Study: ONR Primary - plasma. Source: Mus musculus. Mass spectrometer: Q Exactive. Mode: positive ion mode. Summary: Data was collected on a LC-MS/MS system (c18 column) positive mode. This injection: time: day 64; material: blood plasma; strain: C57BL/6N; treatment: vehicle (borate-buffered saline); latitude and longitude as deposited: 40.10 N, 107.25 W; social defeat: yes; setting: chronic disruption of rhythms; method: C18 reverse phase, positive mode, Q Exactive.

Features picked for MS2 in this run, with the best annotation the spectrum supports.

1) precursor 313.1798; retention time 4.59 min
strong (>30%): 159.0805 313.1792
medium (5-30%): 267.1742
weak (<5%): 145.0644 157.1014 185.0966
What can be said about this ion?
Ion formula C20H25O3+; adduct and structure open. Class: Prenol lipids. Estimated probability 1.00.
Assigned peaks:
  145.0644 C10H9O+
  157.1014 C12H13+
  159.0805 C11H11O+
  185.0966 C13H13O+
  267.1742 C19H23O+ (CH2O2 lost)
  313.1792 C20H25O3+ precursor

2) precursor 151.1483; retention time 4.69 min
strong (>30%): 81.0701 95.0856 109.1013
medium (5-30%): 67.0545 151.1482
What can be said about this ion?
Ion formula C11H19+; adduct and structure open. Estimated probability 1.00.
Assigned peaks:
  67.0545 C5H7+ (C6H12 lost)
  81.0701 C6H9+ (C5H10 lost)
  95.0856 C7H11+ (C4H8 lost)
  109.1013 C8H13+ (C3H6 lost)
  151.1482 C11H19+ precursor

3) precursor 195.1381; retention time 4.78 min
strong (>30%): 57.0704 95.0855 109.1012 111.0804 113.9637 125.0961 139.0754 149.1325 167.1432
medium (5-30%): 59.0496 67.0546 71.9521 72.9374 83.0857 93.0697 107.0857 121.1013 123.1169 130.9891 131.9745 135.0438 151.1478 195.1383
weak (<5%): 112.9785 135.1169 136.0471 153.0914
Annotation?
Ion formula C12H19O2+; adduct and structure open. Estimated probability 1.00.
Assigned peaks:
  57.0704 C4H9+
  59.0496 C3H7O+
  67.0546 C5H7+
  83.0857 C6H11+
  93.0697 C7H9+
  95.0855 C7H11+
  107.0857 C8H11+ (C4H8O2 lost)
  109.1012 C8H13+ (C4H6O2 lost)
  111.0804 C7H11O+ (C5H8O lost)
  121.1013 C9H13+ (C3H6O2 lost)
  123.1169 C9H15+ (C3H4O2 lost)
  125.0961 C8H13O+ (C4H6O lost)
  135.1169 C10H15+ (C2H4O2 lost)
  139.0754 C8H11O2+ (C4H8 lost)
  149.1325 C11H17+ (CH2O2 lost)
  151.1478 C11H19+ (CO2 lost)
  153.0914 C9H13O2+ (C3H6 lost)
  167.1432 C11H19O+ (CO lost)
  195.1383 C12H19O2+ precursor

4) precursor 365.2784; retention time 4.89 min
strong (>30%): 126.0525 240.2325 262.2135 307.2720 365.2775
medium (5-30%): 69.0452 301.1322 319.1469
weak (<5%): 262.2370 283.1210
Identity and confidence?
[M+Na]+ of C19H38N2O3: Lauramidopropyl betaine, CCCCCCCCCCCC(=O)NCCC[N+](C)(C)CC(=O)[O-], or an isomer much like it. Class: Carboxylic acids and derivatives. Estimated probability 0.92.
Assigned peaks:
  69.0452 C3H5N2+
  126.0525 C4H9NNaO2+
  240.2325 C15H30NO+
  262.2135 C15H29NNaO+
  262.2370 C14H32NO3+
  307.2720 C17H36N2NaO+ (C2H2O2 lost)
  365.2775 C19H38N2NaO3+ precursor
Ranked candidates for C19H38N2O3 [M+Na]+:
  0.92 Lauramidopropyl betaine, CCCCCCCCCCCC(=O)NCCC[N+](C)(C)CC(=O)[O-]
  0.08 none of these

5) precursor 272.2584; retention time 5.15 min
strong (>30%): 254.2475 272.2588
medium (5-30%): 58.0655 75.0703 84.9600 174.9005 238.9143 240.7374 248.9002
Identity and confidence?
Ion formula C16H34NO2+; adduct and structure open. Estimated probability 0.98.
Assigned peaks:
  58.0655 C3H8N+
  254.2475 C16H32NO+ (H2O lost)
  272.2588 C16H34NO2+ precursor
Ranked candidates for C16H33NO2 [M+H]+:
  0.11 3-dehydrohexadecasphinganine, CCCCCCCCCCCCCC(=O)C(N)CO
  0.06 13-(propylamino)tridecanoic acid, CCCNCCCCCCCCCCCCC(=O)O
  0.04 14-(ethylamino)tetradecanoic acid, CCNCCCCCCCCCCCCCC(=O)O
  0.79 none of these

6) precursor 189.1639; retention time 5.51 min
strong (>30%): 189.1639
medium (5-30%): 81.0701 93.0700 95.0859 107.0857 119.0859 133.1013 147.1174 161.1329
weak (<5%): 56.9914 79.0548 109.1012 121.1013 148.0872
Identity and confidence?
Ion formula C14H21+; adduct and structure open. Estimated probability 1.00.
Assigned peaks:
  79.0548 C6H7+
  81.0701 C6H9+
  93.0700 C7H9+ (C7H12 lost)
  95.0859 C7H11+ (C7H10 lost)
  107.0857 C8H11+ (C6H10 lost)
  109.1012 C8H13+ (C6H8 lost)
  119.0859 C9H11+ (C5H10 lost)
  121.1013 C9H13+ (C5H8 lost)
  133.1013 C10H13+ (C4H8 lost)
  147.1174 C11H15+ (C3H6 lost)
  161.1329 C12H17+ (C2H4 lost)
  189.1639 C14H21+ precursor

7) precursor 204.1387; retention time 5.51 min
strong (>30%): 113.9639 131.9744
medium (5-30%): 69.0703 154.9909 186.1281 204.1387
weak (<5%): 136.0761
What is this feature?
Not annotated.

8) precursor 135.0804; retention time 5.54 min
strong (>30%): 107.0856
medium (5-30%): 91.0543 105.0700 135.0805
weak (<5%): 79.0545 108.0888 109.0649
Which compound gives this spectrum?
Ion formula C9H11O+; adduct and structure open. Class: Benzene and substituted derivatives. May be an in-source fragment. Estimated probability 1.00.
Assigned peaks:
  79.0545 C6H7+ (C3H4O lost)
  91.0543 C7H7+ (C2H4O lost)
  105.0700 C8H9+ (CH2O lost)
  107.0856 C8H11+ (CO lost)
  109.0649 C7H9O+ (C2H2 lost)
  135.0805 C9H11O+ precursor

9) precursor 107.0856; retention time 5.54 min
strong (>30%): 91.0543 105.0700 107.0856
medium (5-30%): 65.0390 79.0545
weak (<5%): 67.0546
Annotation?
Ion formula C8H11+; adduct and structure open. Estimated probability 1.00.
Assigned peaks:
  65.0390 C5H5+ (C3H6 lost)
  67.0546 C5H7+ (C3H4 lost)
  79.0545 C6H7+ (C2H4 lost)
  91.0543 C7H7+ (CH4 lost)
  107.0856 C8H11+ precursor

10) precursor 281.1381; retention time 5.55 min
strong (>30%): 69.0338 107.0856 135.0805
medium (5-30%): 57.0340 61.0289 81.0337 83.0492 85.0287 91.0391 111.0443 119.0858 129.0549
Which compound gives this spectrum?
Ion formula C15H21O5+; adduct and structure open. Estimated probability 1.00.
Assigned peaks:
  57.0340 C3H5O+
  61.0289 C2H5O2+
  69.0338 C4H5O+
  81.0337 C5H5O+
  83.0492 C5H7O+
  85.0287 C4H5O2+
  91.0391 C3H7O3+
  107.0856 C8H11+
  111.0443 C6H7O2+
  119.0858 C9H11+
  129.0549 C6H9O3+
  135.0805 C9H11O+
Ranked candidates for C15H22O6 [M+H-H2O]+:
  0.27 Cc1ccc(C2OC(CO)C(O)C(C(O)CO)O2)cc1C
  0.09 Cc1ccc(C2OCC(O)C(C(O)C(O)CO)O2)cc1C
  0.07 Cc1ccc(C2OCC(O)C(C(O)C(O)CO)O2)c(C)c1
  0.57 none of these

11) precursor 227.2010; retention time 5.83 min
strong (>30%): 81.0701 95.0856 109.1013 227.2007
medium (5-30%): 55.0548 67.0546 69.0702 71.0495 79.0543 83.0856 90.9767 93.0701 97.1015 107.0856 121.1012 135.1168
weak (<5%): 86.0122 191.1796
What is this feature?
C14H27O2+; most likely C14H26O2 as [M+H]+. No structure assigned. Estimated probability 0.90.
Assigned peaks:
  55.0548 C4H7+
  67.0546 C5H7+
  69.0702 C5H9+
  71.0495 C4H7O+
  79.0543 C6H7+
  81.0701 C6H9+
  83.0856 C6H11+
  93.0701 C7H9+
  95.0856 C7H11+
  97.1015 C7H13+
  107.0856 C8H11+
  109.1013 C8H13+
  121.1012 C9H13+
  191.1796 C14H23+ (2 H2O lost)
  227.2007 C14H27O2+ precursor
Ranked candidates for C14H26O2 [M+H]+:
  0.06 oxacyclopentadecan-8-one, O=C1CCCCCCCOCCCCCC1
  0.05 14-hydroxytetradec-9-en-2-one, CC(=O)CCCCCCC=CCCCCO
  0.04 tetradeca-5,9-diene-1,14-diol, OCCCCC=CCCC=CCCCCO
  0.85 none of these

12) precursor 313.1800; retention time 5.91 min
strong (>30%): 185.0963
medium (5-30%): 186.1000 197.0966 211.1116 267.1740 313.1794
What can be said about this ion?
Ion formula C20H25O3+; adduct and structure open. Class: Prenol lipids. Estimated probability 1.00.
Assigned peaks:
  185.0963 C13H13O+
  197.0966 C14H13O+
  211.1116 C15H15O+
  267.1740 C19H23O+ (CH2O2 lost)
  313.1794 C20H25O3+ precursor

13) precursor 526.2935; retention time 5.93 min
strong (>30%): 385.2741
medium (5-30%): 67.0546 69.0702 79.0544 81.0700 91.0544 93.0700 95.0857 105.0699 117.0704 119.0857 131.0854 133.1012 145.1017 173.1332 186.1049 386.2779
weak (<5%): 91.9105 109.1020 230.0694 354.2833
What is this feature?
LPE 22:6, C27H44NO7P, [M+H]+; lysophosphatidylethanolamine by its class-specific fragments. Double-bond position and branching are not determined.
Assigned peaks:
  67.0546 C5H7+
  69.0702 C5H9+
  79.0544 C6H7+
  81.0700 C6H9+
  91.0544 C7H7+
  93.0700 C7H9+
  95.0857 C7H11+
  105.0699 C8H9+
  109.1020 C8H13+
  117.0704 C9H9+
  119.0857 C9H11+
  131.0854 C10H11+
  133.1012 C10H13+
  145.1017 C11H13+
  173.1332 C13H17+
  385.2741 C25H37O3+

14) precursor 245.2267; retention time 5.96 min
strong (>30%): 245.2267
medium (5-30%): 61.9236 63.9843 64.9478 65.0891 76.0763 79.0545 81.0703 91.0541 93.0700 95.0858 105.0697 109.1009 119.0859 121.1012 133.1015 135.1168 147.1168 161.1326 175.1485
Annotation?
Ion formula C18H29+; adduct and structure open. Estimated probability 1.00.
Assigned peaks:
  79.0545 C6H7+
  81.0703 C6H9+
  91.0541 C7H7+
  93.0700 C7H9+
  95.0858 C7H11+
  105.0697 C8H9+
  109.1009 C8H13+
  119.0859 C9H11+
  121.1012 C9H13+
  133.1015 C10H13+
  135.1168 C10H15+
  147.1168 C11H15+ (C7H14 lost)
  161.1326 C12H17+ (C6H12 lost)
  175.1485 C13H19+ (C5H10 lost)
  245.2267 C18H29+ precursor

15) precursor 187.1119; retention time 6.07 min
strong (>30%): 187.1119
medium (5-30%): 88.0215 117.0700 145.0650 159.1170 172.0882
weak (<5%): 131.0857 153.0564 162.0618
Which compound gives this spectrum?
Ion formula C13H15O+; adduct and structure open. Estimated probability 1.00.
Assigned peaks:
  117.0700 C9H9+ (C4H6O lost)
  131.0857 C10H11+ (C3H4O lost)
  145.0650 C10H9O+ (C3H6 lost)
  159.1170 C12H15+ (CO lost)
  172.0882 C12H12O+•
  187.1119 C13H15O+ precursor

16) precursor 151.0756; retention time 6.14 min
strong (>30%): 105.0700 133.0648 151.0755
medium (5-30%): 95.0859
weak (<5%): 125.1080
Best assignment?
C9H11O2+; most likely C9H10O2 as [M+H]+. No structure assigned. Estimated probability 0.95.
Assigned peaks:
  95.0859 C7H11+ (C2O2 lost)
  105.0700 C8H9+ (CH2O2 lost)
  133.0648 C9H9O+ (H2O lost)
  151.0755 C9H11O2+ precursor
Ranked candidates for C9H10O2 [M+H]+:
  0.10 Hydrocinnamic acid, O=C(O)CCc1ccccc1
  0.90 none of these

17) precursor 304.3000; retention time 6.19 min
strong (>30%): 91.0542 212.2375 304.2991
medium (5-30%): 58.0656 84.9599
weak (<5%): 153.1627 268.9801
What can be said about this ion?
[M]+ of C21H38N: Benzododecinium, CCCCCCCCCCCC[N+](C)(C)Cc1ccccc1, or an isomer much like it. Class: Benzene and substituted derivatives. Estimated probability 0.96.
Assigned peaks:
  58.0656 C3H8N+
  91.0542 C7H7+
  212.2375 C14H30N+ (C7H8 lost)
  304.2991 C21H38N+ precursor
Ranked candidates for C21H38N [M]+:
  0.96 Benzododecinium, CCCCCCCCCCCC[N+](C)(C)Cc1ccccc1
  0.04 none of these

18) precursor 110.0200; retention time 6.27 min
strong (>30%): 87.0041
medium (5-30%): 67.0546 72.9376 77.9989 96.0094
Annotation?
Unknown.

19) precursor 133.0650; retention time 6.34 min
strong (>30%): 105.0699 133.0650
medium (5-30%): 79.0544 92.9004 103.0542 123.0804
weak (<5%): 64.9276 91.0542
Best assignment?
Ion formula C9H9O+; adduct and structure open. Class: Benzene and substituted derivatives. Estimated probability 1.00.
Assigned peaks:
  79.0544 C6H7+ (C3H2O lost)
  91.0542 C7H7+ (C2H2O lost)
  103.0542 C8H7+ (CH2O lost)
  105.0699 C8H9+ (CO lost)
  133.0650 C9H9O+ precursor

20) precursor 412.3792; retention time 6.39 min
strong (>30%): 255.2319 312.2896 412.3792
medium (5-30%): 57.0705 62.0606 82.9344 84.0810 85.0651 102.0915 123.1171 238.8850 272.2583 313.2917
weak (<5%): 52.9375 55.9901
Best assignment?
C25H50NO3+; most likely C25H49NO3 as [M+H]+. No structure assigned. Class: Fatty Acyls. Estimated probability 0.88.
Assigned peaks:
  57.0705 C4H9+
  62.0606 C2H8NO+
  84.0810 C5H10N+
  85.0651 C5H9O+
  102.0915 C5H12NO+
  123.1171 C9H15+
  255.2319 C16H31O2+
  272.2583 C16H34NO2+
  312.2896 C19H38NO2+
  412.3792 C25H50NO3+ precursor
Ranked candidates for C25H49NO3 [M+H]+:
  0.18 CCCCCCCCCCCCCC(=O)OCCN1C(C)(C)CC(O)CC1(C)C (in silico)
  0.82 none of these

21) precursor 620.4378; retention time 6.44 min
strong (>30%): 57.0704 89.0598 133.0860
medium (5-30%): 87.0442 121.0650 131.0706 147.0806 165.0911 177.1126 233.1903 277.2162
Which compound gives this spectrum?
Level 3: related to the [M+NH4]+ ion of Nonoxynol-9, CCCCCCCCCc1ccc(OCCOCCOCCOCCOCCOCCOCCOCCOCCO)cc1, with -CH2 (-14.0157 Da). 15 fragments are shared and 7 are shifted. That gives C32H58O10 ([M+NH4]+). Suggests one CH2 fewer (demethylated form or lower homolog). The scaffold is a hypothesis.
Assigned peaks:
  57.0704 C4H9+
  87.0442 C4H7O2+
  89.0598 C4H9O2+
  121.0650 C8H9O+
  131.0706 C6H11O3+
  133.0860 C6H13O3+
  147.0806 C10H11O+
  165.0911 C10H13O2+
  177.1126 C8H17O4+
  233.1903 C16H25O+
  277.2162 C18H29O2+

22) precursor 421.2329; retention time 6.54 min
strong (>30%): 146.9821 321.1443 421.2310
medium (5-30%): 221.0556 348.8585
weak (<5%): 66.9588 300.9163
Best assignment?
C18H39NaO7P+; most likely C18H39O7P as [M+Na]+. No structure assigned. Class: Organic phosphoric acids and derivatives. Estimated probability 0.98.
Assigned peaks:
  146.9821 C2H5NaO4P+
  221.0556 C6H15NaO5P+
  321.1443 C12H27NaO6P+
  421.2310 C18H39NaO7P+ precursor
Ranked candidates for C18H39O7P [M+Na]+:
  0.17 Tri(butoxyethyl)phosphate, CCCCOCCOP(=O)(OCCOCCCC)OCCOCCCC
  0.83 none of these
